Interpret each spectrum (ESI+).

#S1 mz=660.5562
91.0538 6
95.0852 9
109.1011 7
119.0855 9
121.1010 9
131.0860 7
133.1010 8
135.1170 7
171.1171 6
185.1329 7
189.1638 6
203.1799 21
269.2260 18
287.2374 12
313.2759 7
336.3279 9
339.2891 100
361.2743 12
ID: Ion formula probably C41H74NO5+. Eluted at 60.0 min.

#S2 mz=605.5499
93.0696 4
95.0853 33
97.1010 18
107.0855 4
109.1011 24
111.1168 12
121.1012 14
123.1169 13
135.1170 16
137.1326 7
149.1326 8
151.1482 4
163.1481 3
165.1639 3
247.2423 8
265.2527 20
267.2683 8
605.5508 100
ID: Ion C39H73O4+, likely [M+H-H2O]+ of C39H74O5; structure open. Class: Glycerolipids. Eluted at 60.0 min.

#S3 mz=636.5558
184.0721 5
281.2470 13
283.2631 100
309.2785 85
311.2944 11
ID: Ion C39H74NO5+, likely [M+NH4]+ of C39H70O5; structure open. Class: Glycerolipids. Eluted at 60.4 min.

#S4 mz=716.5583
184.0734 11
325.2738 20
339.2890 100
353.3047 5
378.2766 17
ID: Ion C40H79NO7P+, likely [M+H]+ of C40H78NO7P; structure open. Class: Glycerophospholipids. Eluted at 60.5 min.

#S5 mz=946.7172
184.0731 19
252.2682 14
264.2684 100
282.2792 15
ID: Ion C52H100NO13+, likely [M+H]+ of C52H99NO13; structure open. Class: Sphingolipids. Eluted at 60.5 min.

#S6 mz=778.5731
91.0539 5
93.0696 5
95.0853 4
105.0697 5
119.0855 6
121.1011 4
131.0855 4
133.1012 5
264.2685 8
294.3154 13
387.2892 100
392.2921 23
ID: The ion is C45H81NO7P+. Class: Glycerophospholipids. Eluted at 60.6 min.

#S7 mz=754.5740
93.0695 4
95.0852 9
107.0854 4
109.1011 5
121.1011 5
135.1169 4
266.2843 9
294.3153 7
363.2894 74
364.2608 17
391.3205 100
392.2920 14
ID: The ion is C43H81NO7P+. Class: Glycerophospholipids. Eluted at 60.6 min.

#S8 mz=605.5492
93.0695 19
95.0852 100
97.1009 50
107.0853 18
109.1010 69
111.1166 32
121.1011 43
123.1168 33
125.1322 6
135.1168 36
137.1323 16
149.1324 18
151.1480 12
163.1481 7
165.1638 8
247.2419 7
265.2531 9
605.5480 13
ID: Ion C39H73O4+, likely [M+H-H2O]+ of C39H74O5; structure open. Class: Glycerolipids. Eluted at 61.1 min.

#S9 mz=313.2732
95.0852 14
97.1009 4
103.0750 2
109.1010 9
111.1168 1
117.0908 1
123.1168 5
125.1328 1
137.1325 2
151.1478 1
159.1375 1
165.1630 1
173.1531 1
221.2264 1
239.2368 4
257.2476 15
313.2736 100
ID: The ion is C19H37O3+. Class: Glycerolipids. Eluted at 61.6 min.

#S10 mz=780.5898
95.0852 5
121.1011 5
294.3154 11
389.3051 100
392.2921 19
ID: The ion is C45H83NO7P+. Class: Glycerophospholipids. Eluted at 61.7 min.

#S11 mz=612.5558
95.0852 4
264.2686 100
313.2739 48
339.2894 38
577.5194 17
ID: The ion is C37H74NO5+. Class: Glycerolipids. Eluted at 61.7 min.

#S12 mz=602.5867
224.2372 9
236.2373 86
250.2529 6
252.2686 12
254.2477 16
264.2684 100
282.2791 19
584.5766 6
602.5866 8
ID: Lipid: Cer 40:2;O2 (C40H77NO3, [M+H-H2O]+). Sum composition; the individual chains are not resolved. Eluted at 62.2 min.

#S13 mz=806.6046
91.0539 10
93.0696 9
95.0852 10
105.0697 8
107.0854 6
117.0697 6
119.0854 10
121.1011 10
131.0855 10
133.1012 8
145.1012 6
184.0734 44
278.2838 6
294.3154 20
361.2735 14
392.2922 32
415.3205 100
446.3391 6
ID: The ion is C47H85NO7P+. Class: Glycerophospholipids. Eluted at 62.3 min.

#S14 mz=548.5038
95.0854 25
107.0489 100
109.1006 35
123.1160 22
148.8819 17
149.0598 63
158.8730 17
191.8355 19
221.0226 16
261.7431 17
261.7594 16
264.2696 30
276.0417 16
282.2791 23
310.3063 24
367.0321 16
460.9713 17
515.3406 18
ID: [M+H]+ of Cer 18:1;O2/17:2, C35H65NO3 (rule-based lipid annotation). Double-bond positions are not determined. Eluted at 62.8 min.

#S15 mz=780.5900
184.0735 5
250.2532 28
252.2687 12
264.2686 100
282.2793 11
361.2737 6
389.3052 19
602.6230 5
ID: The ion is C45H83NO7P+. Class: Glycerophospholipids. Eluted at 63.0 min.

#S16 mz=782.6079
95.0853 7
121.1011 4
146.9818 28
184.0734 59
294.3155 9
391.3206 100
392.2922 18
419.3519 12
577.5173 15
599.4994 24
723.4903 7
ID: The ion is C45H85NO7P+. Class: Glycerophospholipids. Eluted at 63.2 min.

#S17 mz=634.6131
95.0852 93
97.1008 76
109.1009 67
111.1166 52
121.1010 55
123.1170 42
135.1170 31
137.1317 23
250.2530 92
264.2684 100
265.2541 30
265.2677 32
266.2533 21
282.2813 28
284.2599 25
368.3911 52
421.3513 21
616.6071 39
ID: Ion C41H80NO3+, likely [M+H]+ of C41H79NO3; structure open. Class: Sphingolipids. Eluted at 63.3 min.

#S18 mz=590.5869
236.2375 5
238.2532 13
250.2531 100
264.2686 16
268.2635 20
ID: The ion is C39H76NO2+. Class: Sphingolipids. Eluted at 63.3 min.

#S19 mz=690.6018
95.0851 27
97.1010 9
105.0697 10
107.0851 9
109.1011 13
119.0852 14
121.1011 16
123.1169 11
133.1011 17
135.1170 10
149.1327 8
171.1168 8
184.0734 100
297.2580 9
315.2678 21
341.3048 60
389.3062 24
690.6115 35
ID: DG 18:0_22:4, C43H76O5, [M+NH4]+ (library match). Eluted at 63.8 min.

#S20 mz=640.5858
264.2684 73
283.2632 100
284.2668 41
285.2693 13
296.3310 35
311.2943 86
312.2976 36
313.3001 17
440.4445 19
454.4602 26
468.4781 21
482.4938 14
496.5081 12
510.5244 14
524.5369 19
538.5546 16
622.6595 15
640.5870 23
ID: The ion is C39H78NO5+. Eluted at 63.9 min.

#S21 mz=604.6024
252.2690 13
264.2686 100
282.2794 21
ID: ceramide; Cer 18:1;O2/22:0; C40H79NO3; [M+H-H2O]+. Double-bond positions are not determined. Eluted at 64.2 min.

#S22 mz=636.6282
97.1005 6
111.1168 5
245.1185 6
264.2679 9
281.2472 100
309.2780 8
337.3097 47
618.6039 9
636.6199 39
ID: The ion is C41H82NO3+. Eluted at 65.1 min.

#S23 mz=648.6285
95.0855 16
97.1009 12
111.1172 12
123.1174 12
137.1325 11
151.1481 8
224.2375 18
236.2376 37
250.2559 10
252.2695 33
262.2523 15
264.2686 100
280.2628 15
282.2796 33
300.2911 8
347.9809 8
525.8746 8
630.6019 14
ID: Lipid: Cer 42:2;O2 (C42H81NO3, [M+H]+). Eluted at 65.2 min.

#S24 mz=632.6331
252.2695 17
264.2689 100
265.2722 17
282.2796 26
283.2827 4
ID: The ion is C42H82NO2+. Class: Sphingolipids. Eluted at 65.8 min.

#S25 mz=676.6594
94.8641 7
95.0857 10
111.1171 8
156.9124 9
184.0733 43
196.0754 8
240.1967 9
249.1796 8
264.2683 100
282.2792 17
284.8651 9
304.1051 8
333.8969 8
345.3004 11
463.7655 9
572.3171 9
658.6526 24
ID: Level 3: Cer 18:1;O2/26:1 | C44H85NO3 | [M+H]+. Eluted at 65.9 min.

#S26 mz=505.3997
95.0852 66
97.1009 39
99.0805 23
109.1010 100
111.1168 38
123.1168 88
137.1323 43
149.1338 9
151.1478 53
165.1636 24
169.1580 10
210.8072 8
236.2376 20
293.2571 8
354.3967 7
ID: C30H53N2O4+ fits the precursor and fragments; [M+H]+ of C30H52N2O4. Structure not assigned. Eluted at 66.2 min.

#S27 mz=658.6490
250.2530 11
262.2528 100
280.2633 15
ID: The ion is C44H84NO2+. Class: Fatty Acyls. Eluted at 66.4 min.

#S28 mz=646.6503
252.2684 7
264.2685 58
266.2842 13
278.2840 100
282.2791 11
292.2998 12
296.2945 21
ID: Cer 43:1;O2, C43H85NO3, [M+H-H2O]+; ceramide by its class-specific fragments. Sum composition; the individual chains are not resolved. Eluted at 66.6 min.

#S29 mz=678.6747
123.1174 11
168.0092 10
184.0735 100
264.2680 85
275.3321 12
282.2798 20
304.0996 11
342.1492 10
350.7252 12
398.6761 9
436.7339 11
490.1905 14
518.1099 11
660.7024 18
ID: [M+H]+ of Cer 18:1;O2/26:0, C44H87NO3 (rule-based lipid annotation). Double-bond positions are not determined. Eluted at 67.5 min.

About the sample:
Source: Homo sapiens
Acquired on: LTQ Orbitrap Velos
This injection: treatment: mock infection (no virus); material: primary lung fibroblasts; method: lipidomics LC-MS/MS, positive mode, HSS T3, LTQ Orbitrap Velos; time: 36 h
Study: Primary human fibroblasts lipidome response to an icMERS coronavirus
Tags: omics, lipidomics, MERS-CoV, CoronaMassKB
